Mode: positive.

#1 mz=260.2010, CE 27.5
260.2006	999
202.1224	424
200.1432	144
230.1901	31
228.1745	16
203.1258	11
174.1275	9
Ion formula C17H26NO+; adduct and structure open. Estimated probability 0.97.
Annotated peaks: 260.2006 C17H26NO+ (precursor) | 230.1901 C16H24N+ loss of CH2O | 202.1224 C13H16NO+ loss of C4H10 | 200.1432 C14H18N+ loss of C3H8O

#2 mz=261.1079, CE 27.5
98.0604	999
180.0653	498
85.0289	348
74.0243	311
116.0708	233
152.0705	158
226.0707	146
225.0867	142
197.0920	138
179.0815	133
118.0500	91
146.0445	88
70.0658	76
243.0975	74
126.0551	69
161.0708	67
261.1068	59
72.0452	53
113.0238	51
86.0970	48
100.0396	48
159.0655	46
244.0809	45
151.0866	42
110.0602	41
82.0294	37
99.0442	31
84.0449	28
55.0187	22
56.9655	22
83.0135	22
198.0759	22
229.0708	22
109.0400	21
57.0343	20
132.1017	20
C10H17N2O6+; most likely C10H16N2O6 as [M+H]+. No structure assigned. Class: Carboxylic acids and derivatives. Estimated probability 0.96.
Annotated peaks: 261.1068 C10H17N2O6+ (precursor) | 244.0809 C10H14NO6+ loss of NH3 | 243.0975 C10H15N2O5+ loss of H2O | 226.0707 C10H12NO5+ loss of H2O + NH3 | 225.0867 C10H13N2O4+ loss of 2 H2O | 197.0920 C9H13N2O3+ loss of CH2O2 + H2O | 180.0653 C9H10NO3+ loss of CH7NO3 | 179.0815 C9H11N2O2+ loss of CH6O4 | 161.0708 C9H9N2O+ loss of CH8O5 | 159.0655 C7H11O4+ loss of C3H6N2O2 | 152.0705 C8H10NO2+ loss of C2H7NO4 | 151.0866 C8H11N2O+ loss of C2H6O5 | 146.0445 C5H8NO4+ loss of C5H9NO2 | 126.0551 C6H8NO2+ loss of C4H9NO4 | 118.0500 C4H8NO3+ loss of C6H9NO3 | 116.0708 C5H10NO2+ loss of C5H7NO4 | 113.0238 C5H5O3+ loss of C5H12N2O3 | 110.0602 C6H8NO+ loss of C4H9NO5 | 100.0396 C4H6NO2+ loss of C6H11NO4 | 98.0604 C5H8NO+ loss of C5H9NO5 | 86.0970 C5H12N+ loss of C5H5NO6 | 85.0289 C4H5O2+ loss of C6H12N2O4 | 74.0243 C2H4NO2+ loss of C8H13NO4 | 72.0452 C3H6NO+ loss of C7H11NO5 | 70.0658 C4H8N+ loss of C6H9NO6

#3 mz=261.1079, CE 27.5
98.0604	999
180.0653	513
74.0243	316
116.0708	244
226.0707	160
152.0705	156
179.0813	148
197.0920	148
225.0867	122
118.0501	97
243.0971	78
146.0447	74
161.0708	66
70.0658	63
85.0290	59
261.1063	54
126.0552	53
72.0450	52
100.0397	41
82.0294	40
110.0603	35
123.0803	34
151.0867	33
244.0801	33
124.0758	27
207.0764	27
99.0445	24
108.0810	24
C10H17N2O6+; most likely C10H16N2O6 as [M+H]+. No structure assigned. Class: Carboxylic acids and derivatives. Estimated probability 0.96.
Annotated peaks: 261.1063 C10H17N2O6+ (precursor) | 243.0971 C10H15N2O5+ loss of H2O | 226.0707 C10H12NO5+ loss of H2O + NH3 | 225.0867 C10H13N2O4+ loss of 2 H2O | 197.0920 C9H13N2O3+ loss of CH2O2 + H2O | 180.0653 C9H10NO3+ loss of CH7NO3 | 179.0813 C9H11N2O2+ loss of CH6O4 | 161.0708 C9H9N2O+ loss of CH8O5 | 152.0705 C8H10NO2+ loss of C2H7NO4 | 146.0447 C5H8NO4+ loss of C5H9NO2 | 126.0552 C6H8NO2+ loss of C4H9NO4 | 118.0501 C4H8NO3+ loss of C6H9NO3 | 116.0708 C5H10NO2+ loss of C5H7NO4 | 100.0397 C4H6NO2+ loss of C6H11NO4 | 98.0604 C5H8NO+ loss of C5H9NO5 | 85.0290 C4H5O2+ loss of C6H12N2O4 | 82.0294 C4H4NO+ loss of C6H13NO5 | 74.0243 C2H4NO2+ loss of C8H13NO4 | 72.0450 C3H6NO+ loss of C7H11NO5 | 70.0658 C4H8N+ loss of C6H9NO6

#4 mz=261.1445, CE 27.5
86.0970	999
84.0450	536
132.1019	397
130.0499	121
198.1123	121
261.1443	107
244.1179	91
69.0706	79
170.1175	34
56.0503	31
C11H20N2O5, seen as [M+H]+. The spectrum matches gamma-Glutamylleucine, CC(C)CC(NC(=O)CCC(N)C(=O)O)C(=O)O (MSI level 2). A positional isomer or stereoisomer could give the same spectrum. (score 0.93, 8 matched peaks).
Annotated peaks: 261.1443 C11H21N2O5+ (precursor) | 244.1179 C11H18NO5+ loss of NH3 | 198.1123 C10H16NO3+ loss of CH5NO2 | 170.1175 C9H16NO2+ loss of C2H5NO3 | 132.1019 C6H14NO2+ loss of C5H7NO3 | 130.0499 C5H8NO3+ loss of C6H13NO2 | 86.0970 C5H12N+ loss of C6H9NO5 | 84.0450 C4H6NO+ loss of C7H15NO4 | 56.0503 C3H6N+

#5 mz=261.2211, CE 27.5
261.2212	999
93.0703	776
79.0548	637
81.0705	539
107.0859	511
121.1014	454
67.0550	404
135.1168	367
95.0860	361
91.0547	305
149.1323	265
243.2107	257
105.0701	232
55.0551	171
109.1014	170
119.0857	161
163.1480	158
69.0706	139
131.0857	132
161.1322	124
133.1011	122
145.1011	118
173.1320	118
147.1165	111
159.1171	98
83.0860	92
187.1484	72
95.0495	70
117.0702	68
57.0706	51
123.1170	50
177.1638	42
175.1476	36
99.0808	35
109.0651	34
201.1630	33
Ion formula C18H29O+; adduct and structure open. Estimated probability 1.00.
Annotated peaks: 261.2212 C18H29O+ (precursor) | 243.2107 C18H27+ loss of H2O | 187.1484 C14H19+ loss of C4H10O | 177.1638 C13H21+ loss of C5H8O | 175.1476 C13H19+ loss of C5H10O | 173.1320 C13H17+ loss of C5H12O | 163.1480 C12H19+ loss of C6H10O | 161.1322 C12H17+ loss of C6H12O | 159.1171 C12H15+ loss of C6H14O | 149.1323 C11H17+ loss of C7H12O | 147.1165 C11H15+ loss of C7H14O | 145.1011 C11H13+ loss of C7H16O | 135.1168 C10H15+ loss of C8H14O | 133.1011 C10H13+ loss of C8H16O | 131.0857 C10H11+ loss of C8H18O | 123.1170 C9H15+ loss of C9H14O | 121.1014 C9H13+ loss of C9H16O | 119.0857 C9H11+ loss of C9H18O | 117.0702 C9H9+ loss of C9H20O | 109.1014 C8H13+ loss of C10H16O | 109.0651 C7H9O+ loss of C11H20 | 107.0859 C8H11+ loss of C10H18O | 105.0701 C8H9+ loss of C10H20O | 99.0808 C6H11O+ loss of C12H18 | 95.0860 C7H11+ loss of C11H18O | 95.0495 C6H7O+ loss of C12H22 | 93.0703 C7H9+ loss of C11H20O | 91.0547 C7H7+ loss of C11H22O | 83.0860 C6H11+ loss of C12H18O | 81.0705 C6H9+ loss of C12H20O | 79.0548 C6H7+ loss of C12H22O | 69.0706 C5H9+ loss of C13H20O | 67.0550 C5H7+ loss of C13H22O | 57.0706 C4H9+ | 55.0551 C4H7+

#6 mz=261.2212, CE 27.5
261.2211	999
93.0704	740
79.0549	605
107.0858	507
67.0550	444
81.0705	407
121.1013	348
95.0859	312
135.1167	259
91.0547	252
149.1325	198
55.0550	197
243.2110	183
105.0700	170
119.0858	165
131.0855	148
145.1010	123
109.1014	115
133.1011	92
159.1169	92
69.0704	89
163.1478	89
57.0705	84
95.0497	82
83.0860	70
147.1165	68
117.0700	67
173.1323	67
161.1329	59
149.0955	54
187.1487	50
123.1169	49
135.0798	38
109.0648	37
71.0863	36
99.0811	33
Ion formula C18H29O+; adduct and structure open. Estimated probability 1.00.
Annotated peaks: 261.2211 C18H29O+ (precursor) | 243.2110 C18H27+ loss of H2O | 187.1487 C14H19+ loss of C4H10O | 173.1323 C13H17+ loss of C5H12O | 163.1478 C12H19+ loss of C6H10O | 161.1329 C12H17+ loss of C6H12O | 159.1169 C12H15+ loss of C6H14O | 149.1325 C11H17+ loss of C7H12O | 149.0955 C10H13O+ loss of C8H16 | 147.1165 C11H15+ loss of C7H14O | 145.1010 C11H13+ loss of C7H16O | 135.1167 C10H15+ loss of C8H14O | 135.0798 C9H11O+ loss of C9H18 | 133.1011 C10H13+ loss of C8H16O | 131.0855 C10H11+ loss of C8H18O | 123.1169 C9H15+ loss of C9H14O | 121.1013 C9H13+ loss of C9H16O | 119.0858 C9H11+ loss of C9H18O | 117.0700 C9H9+ loss of C9H20O | 109.1014 C8H13+ loss of C10H16O | 109.0648 C7H9O+ loss of C11H20 | 107.0858 C8H11+ loss of C10H18O | 105.0700 C8H9+ loss of C10H20O | 99.0811 C6H11O+ loss of C12H18 | 95.0859 C7H11+ loss of C11H18O | 95.0497 C6H7O+ loss of C12H22 | 93.0704 C7H9+ loss of C11H20O | 91.0547 C7H7+ loss of C11H22O | 83.0860 C6H11+ loss of C12H18O | 81.0705 C6H9+ loss of C12H20O | 79.0549 C6H7+ loss of C12H22O | 71.0863 C5H11+ loss of C13H18O | 69.0704 C5H9+ loss of C13H20O | 67.0550 C5H7+ loss of C13H22O | 57.0705 C4H9+ | 55.0550 C4H7+

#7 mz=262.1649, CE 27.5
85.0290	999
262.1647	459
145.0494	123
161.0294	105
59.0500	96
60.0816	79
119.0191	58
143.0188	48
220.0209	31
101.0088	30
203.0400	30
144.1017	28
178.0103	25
[M+H]+ of CAR 5:0;O, C12H23NO5 (rule-based lipid annotation).
Annotated peaks: 262.1647 C12H24NO5+ (precursor) | 145.0494 C6H9O4+ loss of C6H15NO | 85.0290 C4H5O2+ loss of C8H19NO3 | 60.0816 C3H10N+ | 59.0500 C3H7O+

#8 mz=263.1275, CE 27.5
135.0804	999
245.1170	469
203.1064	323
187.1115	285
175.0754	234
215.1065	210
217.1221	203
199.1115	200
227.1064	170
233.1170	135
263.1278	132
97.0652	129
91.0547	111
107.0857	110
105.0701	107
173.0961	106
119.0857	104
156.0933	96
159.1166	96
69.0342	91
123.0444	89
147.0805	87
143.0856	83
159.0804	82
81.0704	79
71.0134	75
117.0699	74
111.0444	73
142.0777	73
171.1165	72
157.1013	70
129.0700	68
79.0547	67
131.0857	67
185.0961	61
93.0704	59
Ion formula C15H19O4+; adduct and structure open. Estimated probability 1.00.
Annotated peaks: 263.1278 C15H19O4+ (precursor) | 245.1170 C15H17O3+ loss of H2O | 233.1170 C14H17O3+ loss of CH2O | 227.1064 C15H15O2+ loss of 2 H2O | 217.1221 C14H17O2+ loss of CH2O2 | 215.1065 C14H15O2+ loss of CH4O2 | 203.1064 C13H15O2+ loss of C2H4O2 | 199.1115 C14H15O+ loss of CH2O2 + H2O | 187.1115 C13H15O+ loss of C2H4O3 | 185.0961 C13H13O+ loss of C2H6O3 | 175.0754 C11H11O2+ loss of C4H8O2 | 173.0961 C12H13O+ loss of C3H6O3 | 171.1165 C13H15+ loss of C2H4O4 | 159.1166 C12H15+ loss of C3H4O4 | 159.0804 C11H11O+ loss of C4H8O3 | 157.1013 C12H13+ loss of C3H6O4 | 147.0805 C10H11O+ loss of C5H8O3 | 143.0856 C11H11+ loss of C4H8O4 | 135.0804 C9H11O+ loss of C6H8O3 | 131.0857 C10H11+ loss of C5H8O4 | 129.0700 C10H9+ loss of C5H10O4 | 123.0444 C7H7O2+ loss of C8H12O2 | 119.0857 C9H11+ loss of C6H8O4 | 117.0699 C9H9+ loss of C6H10O4 | 111.0444 C6H7O2+ loss of C9H12O2 | 107.0857 C8H11+ loss of C7H8O4 | 105.0701 C8H9+ loss of C7H10O4 | 97.0652 C6H9O+ loss of C9H10O3 | 93.0704 C7H9+ loss of C8H10O4 | 91.0547 C7H7+ loss of C8H12O4 | 81.0704 C6H9+ loss of C9H10O4 | 79.0547 C6H7+ loss of C9H12O4 | 71.0134 C3H3O2+ loss of C12H16O2 | 69.0342 C4H5O+ loss of C11H14O3

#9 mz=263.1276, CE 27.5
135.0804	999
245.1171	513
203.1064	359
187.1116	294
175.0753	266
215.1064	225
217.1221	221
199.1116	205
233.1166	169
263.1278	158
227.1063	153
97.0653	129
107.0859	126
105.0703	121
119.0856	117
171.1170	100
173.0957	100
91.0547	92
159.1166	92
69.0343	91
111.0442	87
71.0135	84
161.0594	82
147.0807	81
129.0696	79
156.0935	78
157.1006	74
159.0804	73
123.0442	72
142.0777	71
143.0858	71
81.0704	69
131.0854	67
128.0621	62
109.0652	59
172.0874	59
Ion formula C15H19O4+; adduct and structure open. Estimated probability 1.00.
Annotated peaks: 263.1278 C15H19O4+ (precursor) | 245.1171 C15H17O3+ loss of H2O | 233.1166 C14H17O3+ loss of CH2O | 227.1063 C15H15O2+ loss of 2 H2O | 217.1221 C14H17O2+ loss of CH2O2 | 215.1064 C14H15O2+ loss of CH4O2 | 203.1064 C13H15O2+ loss of C2H4O2 | 199.1116 C14H15O+ loss of CH2O2 + H2O | 187.1116 C13H15O+ loss of C2H4O3 | 175.0753 C11H11O2+ loss of C4H8O2 | 173.0957 C12H13O+ loss of C3H6O3 | 171.1170 C13H15+ loss of C2H4O4 | 161.0594 C10H9O2+ loss of C5H10O2 | 159.1166 C12H15+ loss of C3H4O4 | 159.0804 C11H11O+ loss of C4H8O3 | 157.1006 C12H13+ loss of C3H6O4 | 147.0807 C10H11O+ loss of C5H8O3 | 143.0858 C11H11+ loss of C4H8O4 | 135.0804 C9H11O+ loss of C6H8O3 | 131.0854 C10H11+ loss of C5H8O4 | 129.0696 C10H9+ loss of C5H10O4 | 123.0442 C7H7O2+ loss of C8H12O2 | 119.0856 C9H11+ loss of C6H8O4 | 111.0442 C6H7O2+ loss of C9H12O2 | 109.0652 C7H9O+ loss of C8H10O3 | 107.0859 C8H11+ loss of C7H8O4 | 105.0703 C8H9+ loss of C7H10O4 | 97.0653 C6H9O+ loss of C9H10O3 | 91.0547 C7H7+ loss of C8H12O4 | 81.0704 C6H9+ loss of C9H10O4 | 71.0135 C3H3O2+ loss of C12H16O2 | 69.0343 C4H5O+ loss of C11H14O3

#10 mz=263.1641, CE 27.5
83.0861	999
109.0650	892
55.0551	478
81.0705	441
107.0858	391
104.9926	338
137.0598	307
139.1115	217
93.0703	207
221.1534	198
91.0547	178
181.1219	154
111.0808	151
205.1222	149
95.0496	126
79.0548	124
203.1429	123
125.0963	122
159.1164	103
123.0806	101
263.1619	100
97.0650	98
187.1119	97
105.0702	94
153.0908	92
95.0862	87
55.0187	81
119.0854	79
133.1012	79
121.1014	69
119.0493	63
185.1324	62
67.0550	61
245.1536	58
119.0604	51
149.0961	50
Ion formula C16H23O3+; adduct and structure open. Estimated probability 1.00.
Annotated peaks: 263.1619 C16H23O3+ (precursor) | 245.1536 C16H21O2+ loss of H2O | 221.1534 C14H21O2+ loss of C2H2O | 205.1222 C13H17O2+ loss of C3H6O | 203.1429 C14H19O+ loss of C2H4O2 | 187.1119 C13H15O+ loss of C3H8O2 | 185.1324 C14H17+ loss of C2H6O3 | 181.1219 C11H17O2+ loss of C5H6O | 159.1164 C12H15+ loss of C4H8O3 | 153.0908 C9H13O2+ loss of C7H10O | 149.0961 C10H13O+ loss of C6H10O2 | 139.1115 C9H15O+ loss of C7H8O2 | 137.0598 C8H9O2+ loss of C8H14O | 133.1012 C10H13+ loss of C6H10O3 | 125.0963 C8H13O+ loss of C8H10O2 | 123.0806 C8H11O+ loss of C8H12O2 | 121.1014 C9H13+ loss of C7H10O3 | 119.0854 C9H11+ loss of C7H12O3 | 119.0493 C8H7O+ loss of C8H16O2 | 111.0808 C7H11O+ loss of C9H12O2 | 109.0650 C7H9O+ loss of C9H14O2 | 107.0858 C8H11+ loss of C8H12O3 | 105.0702 C8H9+ loss of C8H14O3 | 97.0650 C6H9O+ loss of C10H14O2 | 95.0862 C7H11+ loss of C9H12O3 | 95.0496 C6H7O+ loss of C10H16O2 | 93.0703 C7H9+ loss of C9H14O3 | 91.0547 C7H7+ loss of C9H16O3 | 83.0861 C6H11+ loss of C10H12O3 | 81.0705 C6H9+ loss of C10H14O3 | 79.0548 C6H7+ loss of C10H16O3 | 67.0550 C5H7+ loss of C11H16O3 | 55.0551 C4H7+ | 55.0187 C3H3O+

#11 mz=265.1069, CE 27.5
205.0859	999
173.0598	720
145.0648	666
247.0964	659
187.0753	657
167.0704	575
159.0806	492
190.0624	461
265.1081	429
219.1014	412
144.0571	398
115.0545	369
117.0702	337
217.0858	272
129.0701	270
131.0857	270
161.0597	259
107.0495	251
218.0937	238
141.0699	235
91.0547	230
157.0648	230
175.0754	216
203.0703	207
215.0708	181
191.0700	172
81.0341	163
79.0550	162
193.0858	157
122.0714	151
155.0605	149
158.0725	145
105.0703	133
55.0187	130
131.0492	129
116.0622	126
Ion formula C14H17O5+; adduct and structure open. Estimated probability 0.99.
Annotated peaks: 265.1081 C14H17O5+ (precursor) | 247.0964 C14H15O4+ loss of H2O | 219.1014 C13H15O3+ loss of CH2O2 | 218.0937 C13H14O3+• | 217.0858 C13H13O3+ loss of CH4O2 | 215.0708 C13H11O3+ loss of CH6O2 | 205.0859 C12H13O3+ loss of C2H4O2 | 203.0703 C12H11O3+ loss of C2H6O2 | 193.0858 C11H13O3+ loss of C3H4O2 | 191.0700 C11H11O3+ loss of C3H6O2 | 190.0624 C11H10O3+• | 187.0753 C12H11O2+ loss of C2H6O3 | 175.0754 C11H11O2+ loss of C3H6O3 | 173.0598 C11H9O2+ loss of C3H8O3 | 167.0704 C9H11O3+ loss of C5H6O2 | 161.0597 C10H9O2+ loss of C4H8O3 | 159.0806 C11H11O+ loss of C3H6O4 | 158.0725 C11H10O+• | 157.0648 C11H9O+ loss of C3H8O4 | 145.0648 C10H9O+ loss of C4H8O4 | 144.0571 C10H8O+• | 141.0699 C11H9+ loss of C3H8O5 | 131.0857 C10H11+ loss of C4H6O5 | 131.0492 C9H7O+ loss of C5H10O4 | 129.0701 C10H9+ loss of C4H8O5 | 117.0702 C9H9+ loss of C5H8O5 | 116.0622 C9H8+• | 115.0545 C9H7+ loss of C5H10O5 | 107.0495 C7H7O+ loss of C7H10O4 | 105.0703 C8H9+ loss of C6H8O5 | 91.0547 C7H7+ loss of C7H10O5 | 81.0341 C5H5O+ loss of C9H12O4 | 79.0550 C6H7+ loss of C8H10O5 | 55.0187 C3H3O+

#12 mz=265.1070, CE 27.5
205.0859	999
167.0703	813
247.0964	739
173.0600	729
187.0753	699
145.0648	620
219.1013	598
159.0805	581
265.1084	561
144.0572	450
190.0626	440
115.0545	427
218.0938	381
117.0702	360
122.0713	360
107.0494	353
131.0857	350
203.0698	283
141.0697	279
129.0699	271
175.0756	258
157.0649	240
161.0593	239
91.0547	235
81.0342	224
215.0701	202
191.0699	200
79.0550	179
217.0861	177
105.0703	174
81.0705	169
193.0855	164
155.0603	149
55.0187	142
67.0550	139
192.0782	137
Ion formula C14H17O5+; adduct and structure open. Estimated probability 0.99.
Annotated peaks: 265.1084 C14H17O5+ (precursor) | 247.0964 C14H15O4+ loss of H2O | 219.1013 C13H15O3+ loss of CH2O2 | 218.0938 C13H14O3+• | 217.0861 C13H13O3+ loss of CH4O2 | 215.0701 C13H11O3+ loss of CH6O2 | 205.0859 C12H13O3+ loss of C2H4O2 | 203.0698 C12H11O3+ loss of C2H6O2 | 193.0855 C11H13O3+ loss of C3H4O2 | 192.0782 C11H12O3+• | 191.0699 C11H11O3+ loss of C3H6O2 | 190.0626 C11H10O3+• | 187.0753 C12H11O2+ loss of C2H6O3 | 175.0756 C11H11O2+ loss of C3H6O3 | 173.0600 C11H9O2+ loss of C3H8O3 | 167.0703 C9H11O3+ loss of C5H6O2 | 161.0593 C10H9O2+ loss of C4H8O3 | 159.0805 C11H11O+ loss of C3H6O4 | 157.0649 C11H9O+ loss of C3H8O4 | 145.0648 C10H9O+ loss of C4H8O4 | 144.0572 C10H8O+• | 141.0697 C11H9+ loss of C3H8O5 | 131.0857 C10H11+ loss of C4H6O5 | 129.0699 C10H9+ loss of C4H8O5 | 117.0702 C9H9+ loss of C5H8O5 | 115.0545 C9H7+ loss of C5H10O5 | 107.0494 C7H7O+ loss of C7H10O4 | 105.0703 C8H9+ loss of C6H8O5 | 91.0547 C7H7+ loss of C7H10O5 | 81.0705 C6H9+ loss of C8H8O5 | 81.0342 C5H5O+ loss of C9H12O4 | 79.0550 C6H7+ loss of C8H10O5 | 67.0550 C5H7+ loss of C9H10O5 | 55.0187 C3H3O+
Candidates, with the chance of each: COc1cc(C2OCC3C(O)OCC23)cc(OC)c1O as [M+H-H2O]+ (0.37) | COC(=O)C=CC=Cc1cc(OC)c(O)c(OC)c1 as [M+H]+ (0.03) | not listed (0.60)

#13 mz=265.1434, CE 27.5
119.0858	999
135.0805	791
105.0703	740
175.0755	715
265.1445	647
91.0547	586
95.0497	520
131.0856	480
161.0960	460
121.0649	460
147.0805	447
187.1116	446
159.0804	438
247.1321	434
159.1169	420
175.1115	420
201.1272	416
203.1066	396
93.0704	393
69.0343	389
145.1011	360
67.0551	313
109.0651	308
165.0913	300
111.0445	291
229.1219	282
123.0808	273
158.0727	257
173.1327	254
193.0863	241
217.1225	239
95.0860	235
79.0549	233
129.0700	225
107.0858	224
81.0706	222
Ion formula C15H21O4+; adduct and structure open. Estimated probability 1.00.
Annotated peaks: 265.1445 C15H21O4+ (precursor) | 229.1219 C15H17O2+ loss of 2 H2O | 217.1225 C14H17O2+ loss of CH4O2 | 203.1066 C13H15O2+ loss of C2H6O2 | 201.1272 C14H17O+ loss of CH2O2 + H2O | 193.0863 C11H13O3+ loss of C4H8O | 187.1116 C13H15O+ loss of C2H6O3 | 175.1115 C12H15O+ loss of C3H6O3 | 175.0755 C11H11O2+ loss of C4H10O2 | 173.1327 C13H17+ loss of C2H4O4 | 165.0913 C10H13O2+ loss of C5H8O2 | 161.0960 C11H13O+ loss of C4H8O3 | 159.1169 C12H15+ loss of C3H6O4 | 159.0804 C11H11O+ loss of C4H10O3 | 158.0727 C11H10O+• | 147.0805 C10H11O+ loss of C5H10O3 | 145.1011 C11H13+ loss of C4H8O4 | 135.0805 C9H11O+ loss of C6H10O3 | 131.0856 C10H11+ loss of C5H10O4 | 129.0700 C10H9+ loss of C5H12O4 | 123.0808 C8H11O+ loss of C7H10O3 | 121.0649 C8H9O+ loss of C7H12O3 | 119.0858 C9H11+ loss of C6H10O4 | 111.0445 C6H7O2+ loss of C9H14O2 | 109.0651 C7H9O+ loss of C8H12O3 | 107.0858 C8H11+ loss of C7H10O4 | 105.0703 C8H9+ loss of C7H12O4 | 95.0860 C7H11+ loss of C8H10O4 | 95.0497 C6H7O+ loss of C9H14O3 | 93.0704 C7H9+ loss of C8H12O4 | 91.0547 C7H7+ loss of C8H14O4 | 81.0706 C6H9+ loss of C9H12O4 | 79.0549 C6H7+ loss of C9H14O4 | 69.0343 C4H5O+ loss of C11H16O3 | 67.0551 C5H7+ loss of C10H14O4

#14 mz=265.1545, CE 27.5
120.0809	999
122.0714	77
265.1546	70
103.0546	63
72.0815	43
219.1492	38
Phenylalanylvaline, C14H20N2O3, [M+H]+, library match (level 2). SMILES CC(C)C(NC(=O)C(N)Cc1ccccc1)C(=O)O. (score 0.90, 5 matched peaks).
Annotated peaks: 265.1546 C14H21N2O3+ (precursor) | 219.1492 C13H19N2O+ loss of CH2O2 | 120.0809 C8H10N+ phenylalanine immonium | 103.0546 C8H7+ loss of C6H14N2O3 | 72.0815 C4H10N+ valine immonium

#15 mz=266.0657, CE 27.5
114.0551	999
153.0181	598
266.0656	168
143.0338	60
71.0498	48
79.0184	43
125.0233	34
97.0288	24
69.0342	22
Tentative composition C12H12NO6+. Estimated probability 0.73.
Annotated peaks: 266.0656 C12H12NO6+ (precursor) | 153.0181 C7H5O4+ loss of C5H7NO2 | 143.0338 C6H7O4+ loss of C6H5NO2 | 114.0551 C5H8NO2+ loss of C7H4O4 | 79.0184 C5H3O+ loss of C7H9NO5 | 71.0498 C4H7O+ loss of C8H5NO5

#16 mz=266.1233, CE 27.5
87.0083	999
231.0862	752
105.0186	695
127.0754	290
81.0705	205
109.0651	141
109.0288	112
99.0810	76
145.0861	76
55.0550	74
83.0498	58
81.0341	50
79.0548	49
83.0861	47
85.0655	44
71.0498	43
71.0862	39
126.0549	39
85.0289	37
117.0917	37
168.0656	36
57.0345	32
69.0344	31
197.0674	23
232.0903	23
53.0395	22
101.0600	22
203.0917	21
C10H20NO7+; most likely C10H16O7 as [M+NH4]+. No structure assigned. Estimated probability 0.99.
Annotated peaks: 231.0862 C10H15O6+ loss of H2O + NH3 | 145.0861 C7H13O3+ loss of C3H7NO4 | 127.0754 C7H11O2+ loss of C3H9NO5 | 109.0651 C7H9O+ loss of C3H11NO6 | 109.0288 C6H5O2+ loss of C4H15NO5 | 105.0186 C3H5O4+ loss of C7H15NO3 | 99.0810 C6H11O+ loss of C4H9NO6 | 87.0083 C3H3O3+ loss of C7H17NO4 | 85.0655 C5H9O+ loss of C5H11NO6 | 83.0861 C6H11+ loss of C4H9NO7 | 83.0498 C5H7O+ loss of C5H13NO6 | 81.0705 C6H9+ loss of C4H11NO7 | 81.0341 C5H5O+ loss of C5H15NO6 | 79.0548 C6H7+ loss of C4H13NO7 | 71.0498 C4H7O+ loss of C6H13NO6 | 55.0550 C4H7+

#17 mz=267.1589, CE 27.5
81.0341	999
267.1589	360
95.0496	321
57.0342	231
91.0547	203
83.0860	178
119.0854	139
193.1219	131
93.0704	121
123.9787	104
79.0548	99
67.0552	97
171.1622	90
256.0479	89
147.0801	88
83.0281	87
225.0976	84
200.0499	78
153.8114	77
Ion formula C15H23O4+; adduct and structure open. Estimated probability 0.99.
Annotated peaks: 267.1589 C15H23O4+ (precursor) | 193.1219 C12H17O2+ loss of C3H6O2 | 147.0801 C10H11O+ loss of C5H12O3 | 119.0854 C9H11+ loss of C6H12O4 | 95.0496 C6H7O+ loss of C9H16O3 | 93.0704 C7H9+ loss of C8H14O4 | 91.0547 C7H7+ loss of C8H16O4 | 83.0860 C6H11+ loss of C9H12O4 | 81.0341 C5H5O+ loss of C10H18O3 | 79.0548 C6H7+ loss of C9H16O4 | 67.0552 C5H7+ | 57.0342 C3H5O+
Candidates for C15H24O5 [M+H-H2O]+, with the chance of each: O=C(CCCCCCCc1ccco1)OCC(O)CO (in silico) (0.12) | not listed (0.88)

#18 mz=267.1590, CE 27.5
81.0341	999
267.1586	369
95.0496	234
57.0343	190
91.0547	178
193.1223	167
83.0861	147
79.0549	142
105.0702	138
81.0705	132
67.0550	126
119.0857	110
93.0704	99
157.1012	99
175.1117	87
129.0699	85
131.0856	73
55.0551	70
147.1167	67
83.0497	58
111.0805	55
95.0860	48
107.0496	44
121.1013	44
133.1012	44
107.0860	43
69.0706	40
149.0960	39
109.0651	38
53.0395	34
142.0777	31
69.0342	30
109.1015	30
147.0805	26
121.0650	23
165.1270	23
Ion formula C15H23O4+; adduct and structure open. Estimated probability 0.99.
Annotated peaks: 267.1586 C15H23O4+ (precursor) | 193.1223 C12H17O2+ loss of C3H6O2 | 175.1117 C12H15O+ loss of C3H8O3 | 157.1012 C12H13+ loss of C3H10O4 | 147.1167 C11H15+ loss of C4H8O4 | 133.1012 C10H13+ loss of C5H10O4 | 131.0856 C10H11+ loss of C5H12O4 | 129.0699 C10H9+ loss of C5H14O4 | 121.1013 C9H13+ loss of C6H10O4 | 119.0857 C9H11+ loss of C6H12O4 | 111.0805 C7H11O+ loss of C8H12O3 | 107.0860 C8H11+ loss of C7H12O4 | 107.0496 C7H7O+ loss of C8H16O3 | 105.0702 C8H9+ loss of C7H14O4 | 95.0860 C7H11+ loss of C8H12O4 | 95.0496 C6H7O+ loss of C9H16O3 | 93.0704 C7H9+ loss of C8H14O4 | 91.0547 C7H7+ loss of C8H16O4 | 83.0861 C6H11+ loss of C9H12O4 | 83.0497 C5H7O+ loss of C10H16O3 | 81.0705 C6H9+ loss of C9H14O4 | 81.0341 C5H5O+ loss of C10H18O3 | 79.0549 C6H7+ loss of C9H16O4 | 69.0706 C5H9+ loss of C10H14O4 | 67.0550 C5H7+ | 57.0343 C3H5O+ | 55.0551 C4H7+

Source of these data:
Species named by the depositors: Stachyurus yunnanensis
Instrument: Q Exactive
Study: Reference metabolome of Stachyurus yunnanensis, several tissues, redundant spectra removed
